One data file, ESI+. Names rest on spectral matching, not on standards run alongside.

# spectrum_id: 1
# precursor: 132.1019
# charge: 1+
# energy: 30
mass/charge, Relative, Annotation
86.0969, 100.0, C5H12N+ (CH2O2 lost)
87.1003, 6.4, 
114.0647, 2.6, 
132.1019, 4.6, C6H14NO2+ (precursor)
Result: Likely formula C6H13NO2 ([M+H]+, ion C6H14NO2+). Class: Carboxylic acids and derivatives. (p = 0.99). Eluted at 207 s.
Candidates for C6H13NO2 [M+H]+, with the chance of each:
- Leucine, CC(C)CC(N)C(=O)O 0.38
- Isoleucine, CCC(C)C(N)C(=O)O 0.09
- not listed 0.53

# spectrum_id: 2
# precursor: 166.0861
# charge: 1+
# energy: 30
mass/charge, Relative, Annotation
120.0809, 100.0, C8H10N+ (CH2O2 lost)
121.0842, 9.0, 
122.0714, 3.2, 
131.0491, 3.6, C9H7O+ (H2O + NH3 lost)
139.0977, 6.9, 
149.0596, 2.3, C9H9O2+ (NH3 lost)
166.0862, 9.2, C9H12NO2+ (precursor)
Result: C9H11NO2, seen as [M+H]+. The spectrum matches Phenylalanine, c1ccccc1CC(N)C(=O)O (MSI level 2). Belongs to Carboxylic acids and derivatives. Eluted at 208 s.

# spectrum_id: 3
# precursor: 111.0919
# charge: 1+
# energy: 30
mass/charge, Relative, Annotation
56.0504, 2.5, C3H6N+ (C3H5N lost)
67.0550, 3.2, C5H7+ (CH4N2 lost)
69.0455, 2.0, C3H5N2+ (C3H6 lost)
69.0706, 2.4, C5H9+ (CH2N2 lost)
70.0658, 10.6, C4H8N+ (C2H3N lost)
82.0657, 2.0, C5H8N+ (CH3N lost)
83.0610, 3.3, C4H7N2+ (C2H4 lost)
84.0813, 10.4, C5H10N+ (HCN lost)
93.0452, 7.4, 
94.0656, 2.5, C6H8N+ (NH3 lost)
95.0608, 1.9, C5H7N2+ (CH4 lost)
109.0763, 9.5, 
109.1240, 2.5, 
111.0918, 100.0, C6H11N2+ (precursor)
Result: The ion is C6H11N2+. (p = 0.97). Eluted at 207 s.

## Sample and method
Species: Mus musculus gut microbiota
MS platform: Thermo Q Exactive Orbitrap
Treatment: 13C-inulin
Dose: 4 g/L
Method: HILIC positive mode
Time: 24 h
Material: culture medium of fecal microbiota
This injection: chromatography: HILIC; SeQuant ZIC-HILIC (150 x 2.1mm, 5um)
Dataset: Analysis of metabolites in gut microbioal culture media and microbial cells
